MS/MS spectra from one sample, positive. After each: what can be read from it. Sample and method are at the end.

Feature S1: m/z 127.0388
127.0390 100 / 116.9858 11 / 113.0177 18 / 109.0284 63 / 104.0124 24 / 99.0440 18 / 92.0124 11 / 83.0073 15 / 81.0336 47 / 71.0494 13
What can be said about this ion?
Composition C6H7O3+; not identified further. tR 1.6 min.
Peak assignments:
- 127.0390 C6H7O3+ (precursor)
- 109.0284 C6H5O2+ (loss of H2O)
- 99.0440 C5H7O2+ (loss of CO)
- 81.0336 C5H5O+ (loss of CH2O2)
- 71.0494 C4H7O+ (loss of C2O2)

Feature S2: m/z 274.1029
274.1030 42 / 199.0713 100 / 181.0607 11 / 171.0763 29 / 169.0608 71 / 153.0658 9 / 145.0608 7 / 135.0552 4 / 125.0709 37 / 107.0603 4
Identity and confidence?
C10H16N3O6+; most likely C10H15N3O6 as [M+H]+. No structure assigned. Likely class: Carboxylic acids and derivatives. tR 1.6 min.
Peak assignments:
- 274.1030 C10H16N3O6+ (precursor)
- 199.0713 C8H11N2O4+ (loss of C2H5NO2)
- 181.0607 C8H9N2O3+ (loss of C2H7NO3)
- 171.0763 C7H11N2O3+
- 169.0608 C7H9N2O3+
- 153.0658 C7H9N2O2+
- 145.0608 C5H9N2O3+
- 125.0709 C6H9N2O+
- 107.0603 C6H7N2+

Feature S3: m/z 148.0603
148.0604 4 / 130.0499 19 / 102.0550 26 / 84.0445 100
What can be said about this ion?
C5H9NO4, seen as [M+H]+; assigned to glutamic acid, NC(CCC(=O)O)C(=O)O. Likely class: Carboxylic acids and derivatives. tR 1.6 min.
Ranked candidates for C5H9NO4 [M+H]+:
- glutamic acid, NC(CCC(=O)O)C(=O)O (0.94)
- something else (0.06)
Peak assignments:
- 148.0604 C5H10NO4+ (precursor)
- 130.0499 C5H8NO3+ (loss of H2O)
- 102.0550 C4H8NO2+ (loss of CH2O2)
- 84.0445 C4H6NO+ (loss of CH2O2 + H2O)

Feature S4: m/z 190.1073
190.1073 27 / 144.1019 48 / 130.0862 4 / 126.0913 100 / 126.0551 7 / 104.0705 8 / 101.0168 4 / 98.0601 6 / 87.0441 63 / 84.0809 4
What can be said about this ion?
Composition C8H16NO4+; not identified further. Likely class: Carboxylic acids and derivatives. tR 1.6 min.
Peak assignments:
- 190.1073 C8H16NO4+ (precursor)
- 144.1019 C7H14NO2+ (loss of CH2O2)
- 126.0913 C7H12NO+ (loss of CH2O2 + H2O)
- 126.0551 C6H8NO2+ (loss of C2H8O2)
- 104.0705 C4H10NO2+ (loss of C4H6O2)
- 98.0601 C5H8NO+ (loss of C3H8O3)
- 87.0441 C4H7O2+

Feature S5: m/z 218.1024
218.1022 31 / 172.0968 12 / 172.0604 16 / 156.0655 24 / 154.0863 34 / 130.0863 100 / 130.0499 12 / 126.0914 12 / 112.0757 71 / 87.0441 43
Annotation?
C9H16NO5+; most likely C9H15NO5 as [M+H]+. No structure assigned. Likely class: Carboxylic acids and derivatives. tR 1.6 min.
Peak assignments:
- 218.1022 C9H16NO5+ (precursor)
- 172.0968 C8H14NO3+ (loss of CH2O2)
- 172.0604 C7H10NO4+ (loss of C2H6O)
- 156.0655 C7H10NO3+ (loss of C2H6O2)
- 154.0863 C8H12NO2+ (loss of CH2O2 + H2O)
- 130.0863 C6H12NO2+ (loss of C3H4O3)
- 130.0499 C5H8NO3+ (loss of C4H8O2)
- 126.0914 C7H12NO+ (loss of C2H4O4)
- 112.0757 C6H10NO+
- 87.0441 C4H7O2+

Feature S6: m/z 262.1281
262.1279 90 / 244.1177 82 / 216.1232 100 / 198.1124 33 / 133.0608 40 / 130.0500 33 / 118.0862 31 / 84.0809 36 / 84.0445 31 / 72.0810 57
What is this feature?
Composition C11H20NO6+; not identified further. Likely class: Carboxylic acids and derivatives. tR 1.6 min.
Ranked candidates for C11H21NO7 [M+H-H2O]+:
- N-(1-Deoxy-1-fructosyl)valine, CC(C)C(NCC1(O)OC(CO)C(O)C1O)C(=O)O (0.15)
- CC(C)C(NCC(=O)C(O)C(O)C(O)CO)C(=O)O (0.10)
- N-(1-deoxy-fructopyranos-1-yl)-valine betaine, CC(C)C(NCC1(O)OCC(O)C(O)C1O)C(=O)O (0.04)
- something else (0.71)
Peak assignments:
- 262.1279 C11H20NO6+ (precursor)
- 244.1177 C11H18NO5+ (loss of H2O)
- 216.1232 C10H18NO4+ (loss of CH2O2)
- 198.1124 C10H16NO3+ (loss of CH2O2 + H2O)
- 130.0500 C5H8NO3+
- 118.0862 C5H12NO2+
- 84.0809 C5H10N+
- 84.0445 C4H6NO+
- 72.0810 C4H10N+

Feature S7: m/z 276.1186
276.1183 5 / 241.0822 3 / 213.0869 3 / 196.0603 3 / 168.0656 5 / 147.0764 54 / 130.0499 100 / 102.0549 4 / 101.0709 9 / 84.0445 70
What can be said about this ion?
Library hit: gamma-Glutamylglutamine; C10H17N3O6; [M+H]+; NC(CCC(=O)NC(CCC(N)=O)C(=O)O)C(=O)O. The isomer Glu-Gln (NC(=O)CCC(NC(=O)C(N)CCC(=O)O)C(=O)O) fits about as well. Belongs to Organic acids and derivatives > Carboxylic acids and derivatives. tR 1.6 min.
Peak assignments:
- 276.1183 C10H18N3O6+ (precursor)
- 241.0822 C10H13N2O5+ (loss of H2O + NH3)
- 213.0869 C9H13N2O4+ (loss of CH5NO2)
- 196.0603 C9H10NO4+ (loss of CH8N2O2)
- 168.0656 C8H10NO3+
- 147.0764 C5H11N2O3+
- 130.0499 C5H8NO3+
- 102.0549 C4H8NO2+
- 101.0709 C4H9N2O+
- 84.0445 C4H6NO+

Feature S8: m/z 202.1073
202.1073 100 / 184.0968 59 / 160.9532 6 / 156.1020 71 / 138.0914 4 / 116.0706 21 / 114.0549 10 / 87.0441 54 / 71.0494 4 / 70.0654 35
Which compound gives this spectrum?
Composition C9H16NO4+; not identified further. Likely class: Carboxylic acids and derivatives. tR 1.6 min.
Peak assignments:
- 202.1073 C9H16NO4+ (precursor)
- 184.0968 C9H14NO3+ (loss of H2O)
- 156.1020 C8H14NO2+ (loss of CH2O2)
- 138.0914 C8H12NO+ (loss of CH2O2 + H2O)
- 116.0706 C5H10NO2+ (loss of C4H6O2)
- 114.0549 C5H8NO2+ (loss of C4H8O2)
- 87.0441 C4H7O2+
- 71.0494 C4H7O+
- 70.0654 C4H8N+

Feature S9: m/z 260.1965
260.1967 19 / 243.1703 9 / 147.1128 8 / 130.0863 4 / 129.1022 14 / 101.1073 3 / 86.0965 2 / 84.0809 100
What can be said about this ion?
Level 2: H-Lys-Leu-OH | C12H25N3O3 | [M+H]+ | CC(C)CC(NC(=O)C(N)CCCCN)C(=O)O Isomers are not excluded. Belongs to Organic acids and derivatives / Carboxylic acids and derivatives. tR 1.6 min.
Peak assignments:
- 260.1967 C12H26N3O3+ (precursor)
- 243.1703 C12H23N2O3+ (loss of NH3)
- 147.1128 C6H15N2O2+
- 130.0863 C6H12NO2+
- 129.1022 C6H13N2O+
- 101.1073 C5H13N2+
- 86.0965 C5H12N+
- 84.0809 C5H10N+

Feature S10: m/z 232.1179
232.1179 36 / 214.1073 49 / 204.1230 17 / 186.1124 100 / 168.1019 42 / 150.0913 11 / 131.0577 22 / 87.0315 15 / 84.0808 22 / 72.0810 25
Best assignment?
Composition C10H18NO5+; not identified further. Likely class: Carboxylic acids and derivatives. tR 1.7 min.
Ranked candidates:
- CC(C)C(NCC(=O)C(O)C(O)CO)C(=O)O as [M+H-H2O]+ (0.08)
- CC(C)C(C(=O)O)N1CC(O)CC1C(=O)O as [M+H]+ (0.05)
- something else (0.87)
Peak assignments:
- 232.1179 C10H18NO5+ (precursor)
- 214.1073 C10H16NO4+ (loss of H2O)
- 204.1230 C9H18NO4+ (loss of CO)
- 186.1124 C9H16NO3+ (loss of CH2O2)
- 168.1019 C9H14NO2+ (loss of CH2O2 + H2O)
- 150.0913 C9H12NO+ (loss of CH6O4)
- 84.0808 C5H10N+
- 72.0810 C4H10N+

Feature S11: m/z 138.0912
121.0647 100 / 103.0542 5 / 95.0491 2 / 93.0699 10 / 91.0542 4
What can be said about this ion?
Composition C8H12NO+; not identified further. Likely class: Benzene and substituted derivatives. tR 1.7 min.
Peak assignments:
- 121.0647 C8H9O+ (loss of NH3)
- 103.0542 C8H7+ (loss of H2O + NH3)
- 93.0699 C7H9+ (loss of CH3NO)
- 91.0542 C7H7+ (loss of CH5NO)

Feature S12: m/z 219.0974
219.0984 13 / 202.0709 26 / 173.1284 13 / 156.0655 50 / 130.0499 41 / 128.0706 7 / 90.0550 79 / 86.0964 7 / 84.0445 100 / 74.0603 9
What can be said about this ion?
Level 3: C8H14N2O5 | [M+H]+ | Gamma-Glutamylalanine or isomer | C(=O)(O)C(N)CCC(=O)NC(C)C(=O)O. Compound class: Organic acids and derivatives / Carboxylic acids and derivatives. tR 1.7 min.
Peak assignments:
- 219.0984 C8H15N2O5+ (precursor)
- 202.0709 C8H12NO5+ (loss of NH3)
- 156.0655 C7H10NO3+ (loss of CH5NO2)
- 130.0499 C5H8NO3+ (loss of C3H7NO2)
- 128.0706 C6H10NO2+ (loss of C2H5NO3)
- 90.0550 C3H8NO2+
- 84.0445 C4H6NO+

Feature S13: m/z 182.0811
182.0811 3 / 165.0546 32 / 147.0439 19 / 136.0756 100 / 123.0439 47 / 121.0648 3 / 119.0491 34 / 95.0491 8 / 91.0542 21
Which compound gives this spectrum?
Composition C9H12NO3+; not identified further. Likely class: Carboxylic acids and derivatives. tR 1.8 min.
Peak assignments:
- 182.0811 C9H12NO3+ (precursor)
- 165.0546 C9H9O3+ (loss of NH3)
- 147.0439 C9H7O2+ (loss of H2O + NH3)
- 136.0756 C8H10NO+ (loss of CH2O2)
- 123.0439 C7H7O2+ (loss of C2H5NO)
- 119.0491 C8H7O+ (loss of CH5NO2)
- 95.0491 C6H7O+ (loss of C3H5NO2)
- 91.0542 C7H7+ (loss of C2H5NO3)

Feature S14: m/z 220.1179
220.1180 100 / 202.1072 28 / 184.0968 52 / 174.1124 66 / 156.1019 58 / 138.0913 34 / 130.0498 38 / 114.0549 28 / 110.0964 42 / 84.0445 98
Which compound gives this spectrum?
C9H18NO5+; most likely C9H17NO5 as [M+H]+. No structure assigned. Likely class: Carboxylic acids and derivatives. tR 1.8 min.
Ranked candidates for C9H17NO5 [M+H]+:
- 2-(2-hydroxybutylamino)pentanedioic acid, CCC(O)CNC(CCC(=O)O)C(=O)O (0.11)
- CC(O)C(C)NC(CCC(=O)O)C(=O)O (in silico) (0.08)
- O=C(O)CCC(NCCCCO)C(=O)O (in silico) (0.03)
- something else (0.78)
Peak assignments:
- 220.1180 C9H18NO5+ (precursor)
- 202.1072 C9H16NO4+ (loss of H2O)
- 184.0968 C9H14NO3+ (loss of 2 H2O)
- 174.1124 C8H16NO3+ (loss of CH2O2)
- 156.1019 C8H14NO2+ (loss of CH2O2 + H2O)
- 138.0913 C8H12NO+ (loss of CH6O4)
- 130.0498 C5H8NO3+ (loss of C4H10O2)
- 114.0549 C5H8NO2+
- 110.0964 C7H12N+
- 84.0445 C4H6NO+

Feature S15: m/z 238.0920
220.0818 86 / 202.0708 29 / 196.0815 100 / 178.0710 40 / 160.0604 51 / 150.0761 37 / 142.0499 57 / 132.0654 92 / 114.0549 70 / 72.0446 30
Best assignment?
C8H16NO7+; most likely C8H15NO7 as [M+H]+. No structure assigned. Likely class: Carboxylic acids and derivatives. tR 1.8 min.
Ranked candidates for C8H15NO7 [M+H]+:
- N-acetyl-glucosaminic acid, CC(=O)NC(C(=O)O)C(O)C(O)C(O)CO (0.27)
- CC(=O)OC(C(N)C(=O)O)C(O)C(O)CO (in silico) (0.04)
- CC(=O)OC(C(O)CO)C(O)C(N)C(=O)O (in silico) (0.04)
- something else (0.65)
Peak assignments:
- 220.0818 C8H14NO6+ (loss of H2O)
- 202.0708 C8H12NO5+ (loss of 2 H2O)
- 196.0815 C6H14NO6+ (loss of C2H2O)
- 178.0710 C6H12NO5+ (loss of C2H4O2)
- 160.0604 C6H10NO4+ (loss of C2H6O3)
- 150.0761 C5H12NO4+ (loss of C3H4O3)
- 142.0499 C6H8NO3+ (loss of C2H8O4)
- 132.0654 C5H10NO3+
- 114.0549 C5H8NO2+
- 72.0446 C3H6NO+

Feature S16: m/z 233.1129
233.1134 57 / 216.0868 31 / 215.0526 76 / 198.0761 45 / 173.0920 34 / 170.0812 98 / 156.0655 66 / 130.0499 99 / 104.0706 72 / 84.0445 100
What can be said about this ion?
C9H17N2O5+; most likely C9H16N2O5 as [M+H]+. No structure assigned. Likely class: Carboxylic acids and derivatives. tR 1.8 min.
Ranked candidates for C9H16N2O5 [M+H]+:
- CC(CNC(=O)CCC(N)C(=O)O)C(=O)O (0.54)
- gamma-Glutamyl-GABA, NC(CCC(=O)NCCCC(=O)O)C(=O)O (0.14)
- something else (0.32)
Peak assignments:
- 233.1134 C9H17N2O5+ (precursor)
- 216.0868 C9H14NO5+ (loss of NH3)
- 198.0761 C9H12NO4+ (loss of H2O + NH3)
- 173.0920 C7H13N2O3+ (loss of C2H4O2)
- 170.0812 C8H12NO3+ (loss of CH5NO2)
- 156.0655 C7H10NO3+ (loss of C2H7NO2)
- 130.0499 C5H8NO3+
- 104.0706 C4H10NO2+
- 84.0445 C4H6NO+

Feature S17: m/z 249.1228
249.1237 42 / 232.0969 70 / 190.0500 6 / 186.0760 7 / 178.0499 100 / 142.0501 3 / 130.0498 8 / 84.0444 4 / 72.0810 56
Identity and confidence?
C13H17N2O3+; most likely C13H16N2O3 as [M+H]+. No structure assigned. tR 1.8 min.
Peak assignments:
- 249.1237 C13H17N2O3+ (precursor)
- 232.0969 C13H14NO3+ (loss of NH3)
- 190.0500 C10H8NO3+ (loss of C3H9N)
- 178.0499 C9H8NO3+ (loss of C4H9N)
- 130.0498 C5H8NO3+
- 72.0810 C4H10N+

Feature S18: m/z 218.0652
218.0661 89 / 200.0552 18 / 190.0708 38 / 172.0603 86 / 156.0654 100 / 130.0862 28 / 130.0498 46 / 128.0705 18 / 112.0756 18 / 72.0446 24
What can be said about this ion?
Composition C8H12NO6+; not identified further. tR 1.8 min.
Peak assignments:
- 218.0661 C8H12NO6+ (precursor)
- 200.0552 C8H10NO5+ (loss of H2O)
- 190.0708 C7H12NO5+ (loss of CO)
- 172.0603 C7H10NO4+ (loss of CH2O2)
- 156.0654 C7H10NO3+ (loss of CH2O3)
- 130.0862 C6H12NO2+ (loss of C2O4)
- 130.0498 C5H8NO3+ (loss of C3H4O3)
- 128.0705 C6H10NO2+ (loss of C2H2O4)
- 112.0756 C6H10NO+
- 72.0446 C3H6NO+

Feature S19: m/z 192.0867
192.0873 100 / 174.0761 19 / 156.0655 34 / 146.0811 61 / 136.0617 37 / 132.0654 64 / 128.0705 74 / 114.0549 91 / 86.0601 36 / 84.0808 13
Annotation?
C7H14NO5+; most likely C7H13NO5 as [M+H]+. No structure assigned. Likely class: Carboxylic acids and derivatives. tR 1.8 min.
Ranked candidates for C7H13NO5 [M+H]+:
- CC(NC(C(=O)O)C(C)O)C(=O)O (0.08)
- 2-(2-carboxyethylamino)-3-hydroxybutanoic acid, CC(O)C(NCCC(=O)O)C(=O)O (0.04)
- CC(CC(=O)O)NC(CO)C(=O)O (0.04)
- 2-(2-hydroxypropylamino)butanedioic acid, CC(O)CNC(CC(=O)O)C(=O)O (0.04)
- something else (0.80)
Peak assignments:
- 192.0873 C7H14NO5+ (precursor)
- 174.0761 C7H12NO4+ (loss of H2O)
- 156.0655 C7H10NO3+ (loss of 2 H2O)
- 146.0811 C6H12NO3+ (loss of CH2O2)
- 132.0654 C5H10NO3+ (loss of C2H4O2)
- 128.0705 C6H10NO2+ (loss of CH2O2 + H2O)
- 114.0549 C5H8NO2+ (loss of C2H6O3)
- 86.0601 C4H8NO+
- 84.0808 C5H10N+

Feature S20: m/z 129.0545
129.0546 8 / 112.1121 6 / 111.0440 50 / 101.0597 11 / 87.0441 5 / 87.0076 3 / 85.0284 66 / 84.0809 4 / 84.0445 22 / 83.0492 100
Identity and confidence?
Composition C6H9O3+; not identified further. tR 1.8 min.
Peak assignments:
- 129.0546 C6H9O3+ (precursor)
- 111.0440 C6H7O2+ (loss of H2O)
- 101.0597 C5H9O2+ (loss of CO)
- 87.0441 C4H7O2+ (loss of C2H2O)
- 85.0284 C4H5O2+ (loss of C2H4O)
- 83.0492 C5H7O+ (loss of CH2O2)

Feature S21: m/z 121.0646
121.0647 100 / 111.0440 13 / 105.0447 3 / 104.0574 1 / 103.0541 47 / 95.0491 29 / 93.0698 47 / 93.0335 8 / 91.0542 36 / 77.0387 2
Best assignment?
Composition C8H9O+; not identified further. tR 1.9 min.
Peak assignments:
- 121.0647 C8H9O+ (precursor)
- 103.0541 C8H7+ (loss of H2O)
- 95.0491 C6H7O+ (loss of C2H2)
- 93.0698 C7H9+ (loss of CO)
- 93.0335 C6H5O+ (loss of C2H4)
- 91.0542 C7H7+ (loss of CH2O)
- 77.0387 C6H5+ (loss of C2H4O)

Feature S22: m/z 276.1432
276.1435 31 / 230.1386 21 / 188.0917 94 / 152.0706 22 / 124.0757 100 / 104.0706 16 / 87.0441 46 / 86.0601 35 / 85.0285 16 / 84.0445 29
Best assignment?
Composition C12H22NO6+; not identified further. tR 1.9 min.
Peak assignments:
- 276.1435 C12H22NO6+ (precursor)
- 230.1386 C11H20NO4+ (loss of CH2O2)
- 188.0917 C8H14NO4+ (loss of C4H8O2)
- 124.0757 C7H10NO+
- 104.0706 C4H10NO2+
- 87.0441 C4H7O2+
- 86.0601 C4H8NO+
- 85.0285 C4H5O2+
- 84.0445 C4H6NO+

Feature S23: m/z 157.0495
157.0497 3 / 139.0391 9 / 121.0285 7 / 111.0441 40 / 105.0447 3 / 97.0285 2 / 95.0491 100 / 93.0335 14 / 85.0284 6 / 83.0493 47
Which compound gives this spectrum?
Composition C7H9O4+; not identified further. tR 1.9 min.
Peak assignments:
- 157.0497 C7H9O4+ (precursor)
- 139.0391 C7H7O3+ (loss of H2O)
- 121.0285 C7H5O2+ (loss of 2 H2O)
- 111.0441 C6H7O2+ (loss of CH2O2)
- 95.0491 C6H7O+ (loss of CH2O3)
- 93.0335 C6H5O+ (loss of CH2O2 + H2O)
- 85.0284 C4H5O2+ (loss of C3H4O2)
- 83.0493 C5H7O+ (loss of C2H2O3)

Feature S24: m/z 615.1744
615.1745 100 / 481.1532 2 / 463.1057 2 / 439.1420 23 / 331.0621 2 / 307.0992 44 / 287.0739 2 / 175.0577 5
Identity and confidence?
C21H36NaO19+; most likely C21H36O19 as [M+Na]+. No structure assigned. tR 1.9 min.
Peak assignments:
- 615.1745 C21H36NaO19+ (precursor)
- 463.1057 C16H24NaO14+
- 439.1420 C15H28NaO13+
- 331.0621 C11H16NaO10+
- 307.0992 C10H20NaO9+
- 175.0577 C5H12NaO5+

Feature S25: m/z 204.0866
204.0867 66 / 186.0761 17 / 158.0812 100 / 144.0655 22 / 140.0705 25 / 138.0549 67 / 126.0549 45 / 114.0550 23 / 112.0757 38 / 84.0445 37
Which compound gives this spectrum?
Composition C8H14NO5+; not identified further. tR 1.9 min.
Peak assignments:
- 204.0867 C8H14NO5+ (precursor)
- 186.0761 C8H12NO4+ (loss of H2O)
- 158.0812 C7H12NO3+ (loss of CH2O2)
- 144.0655 C6H10NO3+ (loss of C2H4O2)
- 140.0705 C7H10NO2+ (loss of CH2O2 + H2O)
- 138.0549 C7H8NO2+ (loss of CH6O3)
- 126.0549 C6H8NO2+ (loss of C2H6O3)
- 114.0550 C5H8NO2+ (loss of C3H6O3)
- 112.0757 C6H10NO+ (loss of C2H4O4)
- 84.0445 C4H6NO+

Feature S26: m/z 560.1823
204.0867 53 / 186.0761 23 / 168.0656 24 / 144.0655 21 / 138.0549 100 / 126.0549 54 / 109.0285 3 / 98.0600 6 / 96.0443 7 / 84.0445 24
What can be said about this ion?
Composition C20H34NO17+; not identified further. Likely class: Organooxygen compounds. tR 2.0 min.
Peak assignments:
- 204.0867 C8H14NO5+
- 186.0761 C8H12NO4+
- 168.0656 C8H10NO3+
- 144.0655 C6H10NO3+
- 138.0549 C7H8NO2+
- 126.0549 C6H8NO2+
- 98.0600 C5H8NO+
- 96.0443 C5H6NO+
- 84.0445 C4H6NO+

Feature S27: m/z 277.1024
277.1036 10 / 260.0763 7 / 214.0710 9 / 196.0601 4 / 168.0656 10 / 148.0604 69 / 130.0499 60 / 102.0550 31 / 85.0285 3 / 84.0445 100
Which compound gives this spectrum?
[M+H]+ of .gamma.-Glutamyl-L-glutamic Acid (C10H16N2O7); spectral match. NC(CCC(=O)NC(CCC(=O)O)C(=O)O)C(=O)O Stereochemistry is not determined. Compound class: Organic acids and derivatives > Carboxylic acids and derivatives. tR 2.0 min.
Peak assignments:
- 277.1036 C10H17N2O7+ (precursor)
- 260.0763 C10H14NO7+ (loss of NH3)
- 214.0710 C9H12NO5+ (loss of CH5NO2)
- 196.0601 C9H10NO4+ (loss of CH7NO3)
- 168.0656 C8H10NO3+
- 148.0604 C5H10NO4+ from *NC(CCC(=O)O)C(=O)O
- 130.0499 C5H8NO3+ from *C(=O)CCC(N)C(=O)O
- 102.0550 C4H8NO2+ from *CCC(N)C(=O)O
- 85.0285 C4H5O2+
- 84.0445 C4H6NO+

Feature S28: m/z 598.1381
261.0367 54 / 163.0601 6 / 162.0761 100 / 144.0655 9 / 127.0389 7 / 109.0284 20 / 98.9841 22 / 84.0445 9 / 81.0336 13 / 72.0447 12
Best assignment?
Composition C18H33NO19P+; not identified further. Likely class: Organooxygen compounds. tR 2.0 min.
Peak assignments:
- 261.0367 C6H14O9P+
- 163.0601 C6H11O5+
- 162.0761 C6H12NO4+
- 144.0655 C6H10NO3+
- 127.0389 C6H7O3+
- 109.0284 C6H5O2+
- 98.9841 H4O4P+
- 84.0445 C4H6NO+
- 81.0336 C5H5O+
- 72.0447 C3H6NO+

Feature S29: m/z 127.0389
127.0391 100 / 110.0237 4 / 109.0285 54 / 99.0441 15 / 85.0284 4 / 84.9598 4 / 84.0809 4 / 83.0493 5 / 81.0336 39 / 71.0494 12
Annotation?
Composition C6H7O3+; not identified further. tR 2.0 min.
Peak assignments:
- 127.0391 C6H7O3+ (precursor)
- 109.0285 C6H5O2+ (loss of H2O)
- 99.0441 C5H7O2+ (loss of CO)
- 85.0284 C4H5O2+ (loss of C2H2O)
- 83.0493 C5H7O+ (loss of CO2)
- 81.0336 C5H5O+ (loss of CH2O2)
- 71.0494 C4H7O+ (loss of C2O2)

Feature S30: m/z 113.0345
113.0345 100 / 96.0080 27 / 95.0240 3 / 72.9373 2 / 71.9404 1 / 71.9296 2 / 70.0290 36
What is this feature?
Level 2: Uracil | C4H4N2O2 | [M+H]+ | O=c1cc[nH]c(=O)[nH]1. Belongs to Organoheterocyclic compounds > Diazines. tR 2.0 min.
Peak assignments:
- 113.0345 C4H5N2O2+ (precursor)
- 96.0080 C4H2NO2+ (loss of NH3)
- 95.0240 C4H3N2O+ (loss of H2O)
- 70.0290 C3H4NO+ (loss of HNCO)

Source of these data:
Organism: Solanum lycopersicum
Acquired on: Q Exactive
Preparation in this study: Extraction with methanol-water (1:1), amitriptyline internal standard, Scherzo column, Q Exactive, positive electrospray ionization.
Sample: extract: methanol-water (1:1); material: Leaves; method: Scherzo column, positive ESI, Q Exactive
Title: Tomato Endophyte Positive Mode
Repository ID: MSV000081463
